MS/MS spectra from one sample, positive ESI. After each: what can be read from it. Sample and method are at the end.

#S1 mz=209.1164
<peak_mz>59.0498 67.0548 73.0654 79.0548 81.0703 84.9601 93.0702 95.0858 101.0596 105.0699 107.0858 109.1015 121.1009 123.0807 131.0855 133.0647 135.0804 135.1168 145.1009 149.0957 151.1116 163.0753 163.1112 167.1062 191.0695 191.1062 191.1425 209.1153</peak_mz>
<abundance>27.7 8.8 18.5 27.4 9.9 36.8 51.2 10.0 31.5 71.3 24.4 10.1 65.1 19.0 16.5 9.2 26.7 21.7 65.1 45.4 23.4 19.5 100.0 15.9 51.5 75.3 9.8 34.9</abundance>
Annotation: The ion is C12H17O3+. It comes off at 470 s.
Peak assignments: 209.1153: C12H17O3+ (precursor) | 191.1062: C12H15O2+ (loss of H2O) | 167.1062: C10H15O2+ (loss of C2H2O) | 163.1112: C11H15O+ (loss of CH2O2) | 163.0753: C10H11O2+ (loss of C2H6O) | 151.1116: C10H15O+ (loss of C2H2O2) | 149.0957: C10H13O+ (loss of C2H4O2) | 145.1009: C11H13+ (loss of CH2O2 + H2O) | 135.1168: C10H15+ (loss of C2H2O3) | 135.0804: C9H11O+ (loss of C3H6O2) | 133.0647: C9H9O+ (loss of C3H8O2) | 131.0855: C10H11+ (loss of C2H6O3) | 123.0807: C8H11O+ (loss of C4H6O2) | 121.1009: C9H13+ (loss of C3H4O3) | 109.1015: C8H13+ | 107.0858: C8H11+ | 105.0699: C8H9+ | 101.0596: C5H9O2+ | 95.0858: C7H11+ | 93.0702: C7H9+ | 81.0703: C6H9+ | 79.0548: C6H7+ | 73.0654: C4H9O+ | 67.0548: C5H7+ | 59.0498: C3H7O+

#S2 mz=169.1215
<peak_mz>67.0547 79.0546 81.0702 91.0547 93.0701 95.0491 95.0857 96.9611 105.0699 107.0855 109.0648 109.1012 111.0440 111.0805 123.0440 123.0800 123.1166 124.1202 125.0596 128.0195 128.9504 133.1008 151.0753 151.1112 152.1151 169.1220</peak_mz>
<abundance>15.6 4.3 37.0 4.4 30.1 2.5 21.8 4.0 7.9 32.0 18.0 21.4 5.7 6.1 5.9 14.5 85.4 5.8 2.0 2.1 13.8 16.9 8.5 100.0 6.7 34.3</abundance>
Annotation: C10H17O2+; most likely C10H16O2 as [M+H]+. No structure assigned. It comes off at 470 s.
Peak assignments: 169.1220: C10H17O2+ (precursor) | 151.1112: C10H15O+ (loss of H2O) | 133.1008: C10H13+ (loss of 2 H2O) | 123.1166: C9H15+ (loss of CH2O2) | 123.0800: C8H11O+ (loss of C2H6O) | 111.0805: C7H11O+ (loss of C3H6O) | 111.0440: C6H7O2+ (loss of C4H10) | 109.1012: C8H13+ (loss of C2H4O2) | 109.0648: C7H9O+ (loss of C3H8O) | 107.0855: C8H11+ (loss of C2H6O2) | 105.0699: C8H9+ (loss of C2H8O2) | 95.0857: C7H11+ (loss of C3H6O2) | 93.0701: C7H9+ (loss of C3H8O2) | 91.0547: C7H7+ (loss of C3H10O2) | 81.0702: C6H9+ (loss of C4H8O2) | 79.0546: C6H7+ (loss of C4H10O2) | 67.0547: C5H7+

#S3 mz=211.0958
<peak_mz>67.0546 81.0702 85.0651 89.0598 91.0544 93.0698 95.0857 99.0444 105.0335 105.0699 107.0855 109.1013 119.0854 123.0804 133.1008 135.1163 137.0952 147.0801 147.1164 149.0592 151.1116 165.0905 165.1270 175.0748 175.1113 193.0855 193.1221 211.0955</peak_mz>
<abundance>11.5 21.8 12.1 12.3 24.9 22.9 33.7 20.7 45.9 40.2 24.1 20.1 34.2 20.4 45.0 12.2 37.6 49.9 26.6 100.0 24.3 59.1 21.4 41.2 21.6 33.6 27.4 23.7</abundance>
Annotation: The ion is C11H15O4+. It comes off at 459 s.
Peak assignments: 211.0955: C11H15O4+ (precursor) | 193.0855: C11H13O3+ (loss of H2O) | 175.0748: C11H11O2+ (loss of 2 H2O) | 165.0905: C10H13O2+ (loss of CH2O2) | 149.0592: C9H9O2+ (loss of C2H6O2) | 147.0801: C10H11O+ (loss of CH2O2 + H2O) | 137.0952: C9H13O+ (loss of C2H2O3) | 133.1008: C10H13+ (loss of CH2O4) | 123.0804: C8H11O+ (loss of C3H4O3) | 119.0854: C9H11+ (loss of C2H4O4) | 109.1013: C8H13+ | 107.0855: C8H11+ | 105.0699: C8H9+ | 105.0335: C7H5O+ | 99.0444: C5H7O2+ | 95.0857: C7H11+ | 93.0698: C7H9+ | 91.0544: C7H7+ | 89.0598: C4H9O2+ | 85.0651: C5H9O+ | 81.0702: C6H9+ | 67.0546: C5H7+

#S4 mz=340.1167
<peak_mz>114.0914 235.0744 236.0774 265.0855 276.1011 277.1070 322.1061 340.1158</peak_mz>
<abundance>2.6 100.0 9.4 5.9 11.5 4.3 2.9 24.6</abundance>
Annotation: The ion is C19H18NO5+. It comes off at 465 s.
Peak assignments: 340.1158: C19H18NO5+ (precursor) | 276.1011: C18H14NO2+ (loss of CH2O2 + H2O) | 265.0855: C17H13O3+ (loss of C2H5NO2) | 235.0744: C16H11O2+

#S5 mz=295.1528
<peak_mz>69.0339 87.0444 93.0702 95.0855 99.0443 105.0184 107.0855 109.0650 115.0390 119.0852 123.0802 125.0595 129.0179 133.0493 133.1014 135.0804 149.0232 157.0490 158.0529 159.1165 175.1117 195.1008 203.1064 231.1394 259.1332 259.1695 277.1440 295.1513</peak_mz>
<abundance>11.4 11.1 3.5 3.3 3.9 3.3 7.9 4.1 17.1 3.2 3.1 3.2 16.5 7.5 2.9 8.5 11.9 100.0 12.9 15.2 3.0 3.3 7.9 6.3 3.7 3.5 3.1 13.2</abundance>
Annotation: C16H23O5+; most likely C16H22O5 as [M+H]+. No structure assigned. It comes off at 474 s.
Peak assignments: 295.1513: C16H23O5+ (precursor) | 203.1064: C13H15O2+ (loss of C3H8O3) | 159.1165: C12H15+ | 157.0490: C7H9O4+ | 149.0232: C8H5O3+ | 135.0804: C9H11O+ | 133.0493: C5H9O4+ | 129.0179: C5H5O4+ | 115.0390: C5H7O3+ | 109.0650: C7H9O+ | 107.0855: C8H11+ | 87.0444: C4H7O2+ | 69.0339: C4H5O+

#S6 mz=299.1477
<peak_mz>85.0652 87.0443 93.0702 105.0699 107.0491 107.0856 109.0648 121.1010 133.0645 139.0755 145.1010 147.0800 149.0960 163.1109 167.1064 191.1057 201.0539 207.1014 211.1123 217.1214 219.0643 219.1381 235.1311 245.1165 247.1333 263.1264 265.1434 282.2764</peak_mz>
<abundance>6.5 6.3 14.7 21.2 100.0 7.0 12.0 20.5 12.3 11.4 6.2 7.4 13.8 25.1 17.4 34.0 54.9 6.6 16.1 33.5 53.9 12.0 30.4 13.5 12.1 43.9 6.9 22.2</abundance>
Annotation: C15H23O6+; most likely C15H22O6 as [M+H]+. No structure assigned. It comes off at 473 s.
Peak assignments: 263.1264: C15H19O4+ (loss of 2 H2O) | 245.1165: C15H17O3+ (loss of 3 H2O) | 219.1381: C14H19O2+ (loss of CH4O4) | 219.0643: C12H11O4+ (loss of C3H12O2) | 217.1214: C14H17O2+ (loss of CH6O4) | 207.1014: C12H15O3+ (loss of C3H8O3) | 201.0539: C12H9O3+ (loss of C3H14O3) | 191.1057: C12H15O2+ | 167.1064: C10H15O2+ | 163.1109: C11H15O+ | 149.0960: C10H13O+ | 147.0800: C10H11O+ | 145.1010: C11H13+ | 139.0755: C8H11O2+ | 133.0645: C9H9O+ | 121.1010: C9H13+ | 109.0648: C7H9O+ | 107.0856: C8H11+ | 107.0491: C7H7O+ | 105.0699: C8H9+ | 93.0702: C7H9+ | 87.0443: C4H7O2+ | 85.0652: C5H9O+

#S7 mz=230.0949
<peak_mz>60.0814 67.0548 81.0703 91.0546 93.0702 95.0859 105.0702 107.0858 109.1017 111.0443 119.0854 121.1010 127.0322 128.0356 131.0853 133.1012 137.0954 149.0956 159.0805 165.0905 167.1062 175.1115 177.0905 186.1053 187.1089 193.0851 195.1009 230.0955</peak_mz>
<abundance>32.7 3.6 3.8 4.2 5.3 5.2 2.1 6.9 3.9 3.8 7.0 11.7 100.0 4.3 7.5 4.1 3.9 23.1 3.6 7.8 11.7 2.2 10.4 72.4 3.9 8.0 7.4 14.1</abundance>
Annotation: The ion is C9H16N3O2S+. Class: Carboxylic acids and derivatives. It comes off at 465 s.
Peak assignments: 230.0955: C9H16N3O2S+ (precursor) | 186.1053: C8H16N3S+ (loss of CO2) | 177.0905: C9H11N3O+• | 149.0956: C8H11N3+• | 127.0322: C5H7N2S+ | 107.0858: C8H11+ | 95.0859: C7H11+ | 93.0702: C7H9+ | 91.0546: C7H7+ | 60.0814: C3H10N+

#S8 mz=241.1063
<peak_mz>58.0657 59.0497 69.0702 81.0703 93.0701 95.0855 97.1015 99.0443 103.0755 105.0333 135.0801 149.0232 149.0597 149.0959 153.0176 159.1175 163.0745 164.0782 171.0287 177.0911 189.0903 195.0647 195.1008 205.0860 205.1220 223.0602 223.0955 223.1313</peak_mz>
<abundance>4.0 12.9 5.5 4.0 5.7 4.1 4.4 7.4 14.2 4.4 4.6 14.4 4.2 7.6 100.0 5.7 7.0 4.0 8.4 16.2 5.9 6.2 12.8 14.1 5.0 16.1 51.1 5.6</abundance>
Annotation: C12H17O5+; most likely C12H16O5 as [M+H]+. No structure assigned. It comes off at 464 s.
Peak assignments: 223.0955: C12H15O4+ (loss of H2O) | 205.0860: C12H13O3+ (loss of 2 H2O) | 195.1008: C11H15O3+ (loss of CH2O2) | 195.0647: C10H11O4+ (loss of C2H6O) | 177.0911: C11H13O2+ (loss of CH2O2 + H2O) | 171.0287: C7H7O5+ (loss of C5H10) | 163.0745: C10H11O2+ (loss of C2H6O3) | 153.0176: C7H5O4+ (loss of C5H12O) | 149.0959: C10H13O+ (loss of C2H4O4) | 149.0597: C9H9O2+ (loss of C3H8O3) | 135.0801: C9H11O+ | 105.0333: C7H5O+ | 103.0755: C5H11O2+ | 99.0443: C5H7O2+ | 97.1015: C7H13+ | 95.0855: C7H11+ | 93.0701: C7H9+ | 81.0703: C6H9+ | 69.0702: C5H9+ | 59.0497: C3H7O+

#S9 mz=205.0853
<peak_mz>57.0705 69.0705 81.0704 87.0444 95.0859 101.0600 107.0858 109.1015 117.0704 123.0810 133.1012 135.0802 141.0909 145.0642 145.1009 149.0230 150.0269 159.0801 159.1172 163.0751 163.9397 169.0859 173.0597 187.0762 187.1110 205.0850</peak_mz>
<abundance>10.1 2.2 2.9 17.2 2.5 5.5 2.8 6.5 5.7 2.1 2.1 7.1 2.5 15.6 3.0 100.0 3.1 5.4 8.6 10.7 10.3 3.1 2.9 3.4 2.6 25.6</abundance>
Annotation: The ion is C12H13O3+. It comes off at 467 s.
Peak assignments: 205.0850: C12H13O3+ (precursor) | 163.0751: C10H11O2+ (loss of C2H2O) | 159.0801: C11H11O+ (loss of CH2O2) | 149.0230: C8H5O3+ (loss of C4H8) | 145.0642: C10H9O+ (loss of C2H4O2) | 135.0802: C9H11O+ (loss of C3H2O2) | 117.0704: C9H9+ (loss of C3H4O3) | 101.0600: C5H9O2+ | 87.0444: C4H7O2+ | 57.0705: C4H9+

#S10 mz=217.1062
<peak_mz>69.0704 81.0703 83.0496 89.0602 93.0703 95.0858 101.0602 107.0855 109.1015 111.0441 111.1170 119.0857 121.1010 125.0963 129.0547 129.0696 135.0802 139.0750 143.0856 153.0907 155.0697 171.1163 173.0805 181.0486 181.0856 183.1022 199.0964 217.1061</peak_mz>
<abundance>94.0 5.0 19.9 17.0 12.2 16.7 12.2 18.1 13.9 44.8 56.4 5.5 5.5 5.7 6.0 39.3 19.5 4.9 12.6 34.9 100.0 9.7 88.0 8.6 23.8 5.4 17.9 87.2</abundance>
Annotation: The ion is C10H17O5+. It comes off at 469 s.
Peak assignments: 217.1061: C10H17O5+ (precursor) | 199.0964: C10H15O4+ (loss of H2O) | 181.0856: C10H13O3+ (loss of 2 H2O) | 173.0805: C8H13O4+ (loss of C2H4O) | 155.0697: C8H11O3+ (loss of C2H6O2) | 153.0907: C9H13O2+ (loss of CH2O2 + H2O) | 139.0750: C8H11O2+ (loss of C2H6O3) | 135.0802: C9H11O+ (loss of CH6O4) | 129.0547: C6H9O3+ (loss of C4H8O2) | 125.0963: C8H13O+ (loss of C2H4O4) | 121.1010: C9H13+ (loss of CH4O5) | 119.0857: C9H11+ (loss of CH6O5) | 111.1170: C8H15+ | 111.0441: C6H7O2+ | 109.1015: C8H13+ | 107.0855: C8H11+ | 101.0602: C5H9O2+ | 95.0858: C7H11+ | 93.0703: C7H9+ | 89.0602: C4H9O2+ | 83.0496: C5H7O+ | 81.0703: C6H9+ | 69.0704: C5H9+

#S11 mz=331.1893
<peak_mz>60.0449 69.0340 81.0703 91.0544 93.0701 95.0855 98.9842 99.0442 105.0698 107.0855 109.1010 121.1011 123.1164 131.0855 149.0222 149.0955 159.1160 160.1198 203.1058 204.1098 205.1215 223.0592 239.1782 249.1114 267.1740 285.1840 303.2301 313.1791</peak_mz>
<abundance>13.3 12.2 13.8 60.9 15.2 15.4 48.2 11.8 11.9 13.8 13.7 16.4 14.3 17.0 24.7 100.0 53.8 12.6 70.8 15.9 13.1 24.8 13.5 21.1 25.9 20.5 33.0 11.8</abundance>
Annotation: The ion is C20H27O4+. It comes off at 473 s.
Peak assignments: 313.1791: C20H25O3+ (loss of H2O) | 285.1840: C19H25O2+ (loss of CH2O2) | 267.1740: C19H23O+ (loss of CH2O2 + H2O) | 249.1114: C14H17O4+ (loss of C6H10) | 239.1782: C18H23+ (loss of C2H4O4) | 205.1215: C13H17O2+ | 203.1058: C13H15O2+ | 159.1160: C12H15+ | 149.0955: C10H13O+ | 149.0222: C8H5O3+ | 131.0855: C10H11+ | 123.1164: C9H15+ | 121.1011: C9H13+ | 109.1010: C8H13+ | 107.0855: C8H11+ | 105.0698: C8H9+ | 99.0442: C5H7O2+ | 95.0855: C7H11+ | 93.0701: C7H9+ | 91.0544: C7H7+ | 81.0703: C6H9+ | 69.0340: C4H5O+

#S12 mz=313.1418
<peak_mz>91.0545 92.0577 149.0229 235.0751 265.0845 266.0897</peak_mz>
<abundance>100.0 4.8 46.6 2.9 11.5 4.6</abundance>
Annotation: Benzyl butyl phthalate, CCCCOC(=O)c1ccccc1C(=O)OCc1ccccc1 or a close isomer (C19H20O4, [M+H]+). It comes off at 461 s.
Chance of each structure for C19H20O4 [M+H]+: Benzyl butyl phthalate, CCCCOC(=O)c1ccccc1C(=O)OCc1ccccc1: 48% | something else: 52%
Peak assignments: 265.0845: C17H13O3+ (loss of C2H8O) | 149.0229: C8H5O3+ | 91.0545: C7H7+

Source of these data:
Listed for the study as a whole: Bacteria, Fungi
Instrument: Q Exactive Plus
Material: building material coupon swab
Setting: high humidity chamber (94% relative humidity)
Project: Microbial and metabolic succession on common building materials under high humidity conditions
Keywords: metabolomics, built environment
Repository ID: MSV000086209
